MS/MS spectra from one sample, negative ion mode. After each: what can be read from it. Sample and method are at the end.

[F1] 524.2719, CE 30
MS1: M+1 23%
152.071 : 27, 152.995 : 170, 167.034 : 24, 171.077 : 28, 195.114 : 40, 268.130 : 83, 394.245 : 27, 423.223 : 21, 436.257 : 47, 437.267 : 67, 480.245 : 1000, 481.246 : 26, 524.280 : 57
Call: Ion C24H38N5O8-, likely [M-H]- of C24H39N5O8; structure open. Confidence 0.96. Eluted at 201 s.
Assigned peaks: 480.245: C22H34N5O7- (C2H4O lost) | 268.130: C12H18N3O4- | 195.114: C10H15N2O2-

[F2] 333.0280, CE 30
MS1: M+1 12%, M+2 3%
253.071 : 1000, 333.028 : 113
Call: Ion C12H13O9S-, likely [M-H]- of C12H14O9S; structure open. Confidence 0.99. Eluted at 203 s.
Assigned peaks: 333.028: precursor | 253.071: C12H13O6- (SO3 lost)
Possible structures for C12H14O9S [M-H]- (probability): O=C(C=Cc1ccc(O)c(O)c1)OCC(CO)OS(=O)(=O)O (in silico), p=0.07 | O=C(C=Cc1ccc(O)c(O)c1)OCC(O)COS(=O)(=O)O (in silico), p=0.05 | something else, p=0.88

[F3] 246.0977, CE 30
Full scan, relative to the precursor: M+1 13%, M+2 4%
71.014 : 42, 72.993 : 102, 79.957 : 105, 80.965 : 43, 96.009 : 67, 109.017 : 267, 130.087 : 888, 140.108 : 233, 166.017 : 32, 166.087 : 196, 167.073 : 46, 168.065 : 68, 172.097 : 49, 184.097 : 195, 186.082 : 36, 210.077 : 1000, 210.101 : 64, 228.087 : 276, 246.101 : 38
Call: Ion C10H16NO6-, likely [M-H]- of C10H17NO6; structure open. Likely class: Carboxylic acids and derivatives. Confidence 0.99. Eluted at 203 s.
Assigned peaks: 228.087: C10H14NO5- (H2O lost) | 210.077: C10H12NO4- (2 H2O lost) | 184.097: C9H14NO3- (CH2O3 lost) | 172.097: C8H14NO3- (C2H2O3 lost) | 166.087: C9H12NO2- (CH4O4 lost) | 140.108: C8H14NO- | 130.087: C6H12NO2- | 109.017: C5H3NO2-• | 96.009: C4H2NO2- | 72.993: C2HO3- | 71.014: C3H3O2-
Possible structures for C10H17NO6 [M-H]- (probability): CCC(C)C(NC(=O)CC(O)C(=O)O)C(=O)O, p=0.23 | CCC(C)C(NC(=O)C(O)CC(=O)O)C(=O)O (in silico), p=0.05 | something else, p=0.72

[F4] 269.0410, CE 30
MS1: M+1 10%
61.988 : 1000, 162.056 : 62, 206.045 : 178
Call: Ion formula C10H9N2O7-; adduct and structure open. Confidence 0.98. Eluted at 201 s.
Assigned peaks: 162.056: C9H8NO2-

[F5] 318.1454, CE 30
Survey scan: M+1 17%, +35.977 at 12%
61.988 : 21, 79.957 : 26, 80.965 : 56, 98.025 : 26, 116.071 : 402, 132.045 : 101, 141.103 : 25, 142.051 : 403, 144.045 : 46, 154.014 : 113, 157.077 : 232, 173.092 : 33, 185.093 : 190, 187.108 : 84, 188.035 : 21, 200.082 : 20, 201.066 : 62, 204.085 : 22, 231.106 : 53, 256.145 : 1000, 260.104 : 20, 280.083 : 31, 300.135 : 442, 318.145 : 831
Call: Ion C16H20N3O4-, likely [M-H]- of C16H21N3O4; structure open. Likely class: Carboxylic acids and derivatives. Confidence 0.96. Eluted at 200 s.
Assigned peaks: 318.145: precursor | 300.135: C16H18N3O3- (H2O lost) | 256.145: C15H18N3O- (CH2O3 lost) | 201.066: C11H9N2O2- | 187.108: C8H15N2O3- | 185.093: C8H13N2O3- | 157.077: C10H9N2- | 154.014: C6H4NO4- | 144.045: C9H6NO- | 142.051: C6H8NO3- | 132.045: C8H6NO- | 116.071: C5H10NO2-
Possible structures for C16H21N3O4 [M-H]- (probability): CC(C)C(NC(=O)C(N)CC1C(=O)Nc2ccccc21)C(=O)O, p=0.10 | something else, p=0.90

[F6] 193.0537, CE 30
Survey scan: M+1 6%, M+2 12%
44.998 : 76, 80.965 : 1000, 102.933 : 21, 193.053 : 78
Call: Ion C7H13O4S-, likely [M-H]- of C7H14O4S; structure open. Confidence 0.99. Eluted at 201 s.
Assigned peaks: 193.053: precursor | 80.965: HO3S- | 44.998: CHO2-
Possible structures for C7H14O4S [M-H]- (probability): 3-oxoheptane-1-sulfonic acid, CCCCC(=O)CCS(=O)(=O)O, p=0.39 | CC(C)CC(=O)CCS(=O)(=O)O (in silico), p=0.04 | 1-oxoheptane-1-sulfonic acid, CCCCCCC(=O)S(=O)(=O)O, p=0.03 | something else, p=0.54

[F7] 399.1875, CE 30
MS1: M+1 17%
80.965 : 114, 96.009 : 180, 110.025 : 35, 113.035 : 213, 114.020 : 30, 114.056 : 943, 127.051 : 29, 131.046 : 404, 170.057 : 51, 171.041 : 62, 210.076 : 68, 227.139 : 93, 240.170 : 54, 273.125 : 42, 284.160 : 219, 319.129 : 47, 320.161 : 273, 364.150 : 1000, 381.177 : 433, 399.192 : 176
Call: Ion C17H27N4O7-, likely [M-H]- of C17H28N4O7; structure open. Likely class: Polypeptides. Confidence 1.00. Eluted at 201 s.
Assigned peaks: 399.192: precursor | 381.177: C17H25N4O6- (H2O lost) | 364.150: C17H22N3O6- (H2O + NH3 lost) | 320.161: C16H22N3O4- (CH5NO3 lost) | 319.129: C16H19N2O5- (CH8N2O2 lost) | 284.160: C13H22N3O4- | 227.139: C11H19N2O3- | 210.076: C10H12NO4- | 171.041: C6H7N2O4- | 170.057: C6H8N3O3- | 131.046: C4H7N2O3- | 114.056: C5H8NO2- | 113.035: C4H5N2O2- | 96.009: C4H2NO2-
Possible structures for C17H28N4O7 [M-H]- (probability): CCC(C)C(NC(=O)CNC(=O)C(N)CC(=O)O)C(=O)N1CCCC1C(=O)O (in silico), p=0.09 | CC(C)CC(NC(=O)CNC(=O)C(N)CC(=O)O)C(=O)N1CCCC1C(=O)O (in silico), p=0.07 | something else, p=0.84

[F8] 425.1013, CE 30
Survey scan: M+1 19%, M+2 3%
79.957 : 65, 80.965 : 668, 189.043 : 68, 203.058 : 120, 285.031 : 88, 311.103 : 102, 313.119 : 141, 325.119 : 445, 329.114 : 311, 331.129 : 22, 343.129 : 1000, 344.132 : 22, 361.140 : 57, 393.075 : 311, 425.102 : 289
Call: Ion C18H21N2O8S-, likely [M-H]- of C18H22N2O8S; structure open. Confidence 0.95. Eluted at 202 s.
Assigned peaks: 425.102: precursor | 393.075: C17H17N2O7S- (CH4O lost) | 361.140: C18H21N2O6- (O2S lost) | 343.129: C18H19N2O5- (H2O3S lost) | 329.114: C17H17N2O5- (CH4O3S lost) | 325.119: C18H17N2O4- (H4O4S lost) | 313.119: C17H17N2O4- | 311.103: C17H15N2O4- | 203.058: C11H9NO3-• | 80.965: HO3S-

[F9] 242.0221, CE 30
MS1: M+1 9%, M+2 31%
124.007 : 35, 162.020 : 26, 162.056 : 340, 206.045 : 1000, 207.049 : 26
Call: Ion formula C10H9ClNO4-; adduct and structure open. Confidence 0.99. Eluted at 201 s.
Assigned peaks: 206.045: C10H8NO4- (HCl lost) | 162.056: C9H8NO2- (CHClO2 lost)

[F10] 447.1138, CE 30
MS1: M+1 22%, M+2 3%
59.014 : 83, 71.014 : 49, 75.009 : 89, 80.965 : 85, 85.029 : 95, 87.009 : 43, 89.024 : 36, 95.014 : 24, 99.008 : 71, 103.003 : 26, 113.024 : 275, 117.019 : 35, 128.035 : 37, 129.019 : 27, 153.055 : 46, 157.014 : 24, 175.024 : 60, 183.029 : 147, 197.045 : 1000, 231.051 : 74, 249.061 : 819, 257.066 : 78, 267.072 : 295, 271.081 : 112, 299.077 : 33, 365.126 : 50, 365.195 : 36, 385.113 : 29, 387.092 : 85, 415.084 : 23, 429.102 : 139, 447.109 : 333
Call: Ion formula C18H23O13-; adduct and structure open. Confidence 1.00. Eluted at 201 s.
Assigned peaks: 447.109: precursor | 429.102: C18H21O12- (H2O lost) | 387.092: C16H19O11- (C2H4O2 lost) | 271.081: C12H15O7- | 267.072: C9H15O9- | 257.066: C11H13O7- | 249.061: C9H13O8- | 231.051: C9H11O7- | 197.045: C9H9O5- | 183.029: C8H7O5- | 175.024: C6H7O6- | 153.055: C8H9O3- | 113.024: C5H5O3- | 99.008: C4H3O3- | 87.009: C3H3O3- | 85.029: C4H5O2- | 75.009: C2H3O3- | 71.014: C3H3O2- | 59.014: C2H3O2-

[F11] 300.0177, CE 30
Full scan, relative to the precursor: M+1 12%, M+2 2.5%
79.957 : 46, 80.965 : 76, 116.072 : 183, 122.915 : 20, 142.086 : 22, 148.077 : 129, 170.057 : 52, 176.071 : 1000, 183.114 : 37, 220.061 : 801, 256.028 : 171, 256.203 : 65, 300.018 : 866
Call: Ion C11H10NO7S-, likely [M-H]- of C11H11NO7S; structure open. Confidence 0.97. Eluted at 200 s.
Assigned peaks: 300.018: precursor | 256.028: C10H10NO5S- (CO2 lost) | 220.061: C11H10NO4- (SO3 lost) | 176.071: C10H10NO2- | 148.077: C9H10NO- | 80.965: HO3S-
Possible structures for C11H11NO7S [M-H]- (probability): 2-[[(E)-3-(3-sulfooxyphenyl)prop-2-enoyl]amino]acetic acid, O=C(O)CNC(=O)C=Cc1cccc(OS(=O)(=O)O)c1, p=0.50 | something else, p=0.50

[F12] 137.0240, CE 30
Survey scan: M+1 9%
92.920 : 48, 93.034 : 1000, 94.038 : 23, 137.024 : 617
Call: Ion C7H5O3-, likely [M-H]- of C7H6O3; structure open. Confidence 0.99. Eluted at 202 s.
Assigned peaks: 137.024: precursor | 93.034: C6H5O- (CO2 lost)
Possible structures for C7H6O3 [M-H]- (probability): Salicylic acid, O=C(O)c1ccccc1O, p=0.36 | 4-Hydroxybenzoic acid, O=C(O)c1ccc(O)cc1, p=0.20 | 3-hydroxybenzoic acid, O=C(O)c1cccc(O)c1, p=0.05 | something else, p=0.39

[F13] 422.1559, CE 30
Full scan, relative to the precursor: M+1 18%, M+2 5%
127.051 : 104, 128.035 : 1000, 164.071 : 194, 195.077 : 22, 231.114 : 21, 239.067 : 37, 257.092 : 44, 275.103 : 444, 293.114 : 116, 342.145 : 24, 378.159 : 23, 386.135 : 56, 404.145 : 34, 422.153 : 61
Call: Ion C19H24N3O8-, likely [M-H]- of C19H25N3O8; structure open. Likely class: Carboxylic acids and derivatives. Confidence 1.00. Eluted at 202 s.
Assigned peaks: 422.153: precursor | 386.135: C19H20N3O6- (2 H2O lost) | 293.114: C14H17N2O5- | 275.103: C14H15N2O4- | 257.092: C14H13N2O3- | 164.071: C9H10NO2- | 128.035: C5H6NO3- | 127.051: C5H7N2O2-
Possible structures for C19H25N3O8 [M-H]- (probability): Glu-Glu-Phe, NC(CCC(=O)O)C(=O)NC(CCC(=O)O)C(=O)NC(Cc1ccccc1)C(=O)O, p=0.23 | NC(CCC(=O)NC(CCC(=O)O)C(=O)NC(Cc1ccccc1)C(=O)O)C(=O)O (in silico), p=0.06 | something else, p=0.71

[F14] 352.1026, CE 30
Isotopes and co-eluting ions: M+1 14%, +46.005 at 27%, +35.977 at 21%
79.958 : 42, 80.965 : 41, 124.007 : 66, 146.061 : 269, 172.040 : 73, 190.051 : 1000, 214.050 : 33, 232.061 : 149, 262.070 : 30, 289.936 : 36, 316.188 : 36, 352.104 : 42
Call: Ion C16H18NO8-, likely [M-H]- of C16H19NO8; structure open. Confidence 0.91. Eluted at 202 s.
Assigned peaks: 352.104: precursor | 232.061: C12H10NO4- | 190.051: C10H8NO3- | 172.040: C10H6NO2- | 146.061: C9H8NO-

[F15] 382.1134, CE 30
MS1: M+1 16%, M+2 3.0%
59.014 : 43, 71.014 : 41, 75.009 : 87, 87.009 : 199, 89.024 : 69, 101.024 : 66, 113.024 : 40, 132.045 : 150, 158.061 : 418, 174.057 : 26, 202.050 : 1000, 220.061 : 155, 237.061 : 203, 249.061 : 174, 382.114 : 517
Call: Ion C17H20NO9-, likely [M-H]- of C17H21NO9; structure open. Confidence 0.97. Eluted at 200 s.
Assigned peaks: 382.114: precursor | 249.061: C9H13O8- | 237.061: C8H13O8- | 220.061: C11H10NO4- | 202.050: C11H8NO3- | 158.061: C10H8NO- | 132.045: C8H6NO- | 101.024: C4H5O3- | 89.024: C3H5O3- | 87.009: C3H3O3- | 75.009: C2H3O3- | 71.014: C3H3O2- | 59.014: C2H3O2-
Possible structures for C17H21NO9 [M-H]- (probability): O=C(O)C(Cc1c[nH]c2ccc(O)cc12)OC1OC(CO)C(O)C(O)C1O (in silico), p=0.09 | O=C(O)C(CC1C(=O)Nc2ccccc21)OC1OC(CO)C(O)C(O)C1O (in silico), p=0.03 | something else, p=0.88

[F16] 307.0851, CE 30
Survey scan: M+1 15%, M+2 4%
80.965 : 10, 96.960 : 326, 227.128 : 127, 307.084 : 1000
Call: Ion C12H19O7S-, likely [M-H]- of C12H20O7S; structure open. Confidence 1.00. Eluted at 200 s.
Assigned peaks: 307.084: precursor | 227.128: C12H19O4- (SO3 lost) | 96.960: HO4S-

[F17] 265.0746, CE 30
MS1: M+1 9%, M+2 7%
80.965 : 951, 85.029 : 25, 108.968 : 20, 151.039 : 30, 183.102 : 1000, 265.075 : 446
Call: Ion formula C10H17O6S-; adduct and structure open. Confidence 0.98. Eluted at 200 s.
Assigned peaks: 265.075: precursor | 183.102: C10H15O3- (H2O3S lost) | 80.965: HO3S-

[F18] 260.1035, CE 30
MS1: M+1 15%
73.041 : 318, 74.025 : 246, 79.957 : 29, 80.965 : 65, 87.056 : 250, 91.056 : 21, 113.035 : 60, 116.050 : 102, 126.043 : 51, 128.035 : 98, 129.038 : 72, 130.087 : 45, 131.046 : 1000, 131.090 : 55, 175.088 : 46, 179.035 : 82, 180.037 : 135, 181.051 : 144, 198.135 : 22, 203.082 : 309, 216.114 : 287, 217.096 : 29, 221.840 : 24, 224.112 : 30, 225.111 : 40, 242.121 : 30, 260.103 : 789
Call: Ion formula C13H14N3O3-; adduct and structure open. Likely class: Carboxylic acids and derivatives. Confidence 1.00. Eluted at 200 s.
Assigned peaks: 260.103: precursor | 216.114: C12H14N3O- (CO2 lost) | 203.082: C11H11N2O2- (C2H3NO lost) | 175.088: C10H11N2O- (C3H3NO2 lost) | 131.046: C4H7N2O3- | 128.035: C5H6NO3- | 116.050: C8H6N- | 113.035: C4H5N2O2- | 87.056: C3H7N2O- | 74.025: C2H4NO2- | 73.041: C2H5N2O-

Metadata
Source: Mus musculus
MS platform: Thermo Orbitrap Exploris 120
Material: ileal contents
Treatment: sodium fluoride (gavage)
Strain: C57BL/6J
Time: 8 weeks
Dose: 24 mg/kg
Extract: 80% methanol-water
Project: High fluoride exposure disrupts the intestinal microbiota and induces intestinal barrier damage
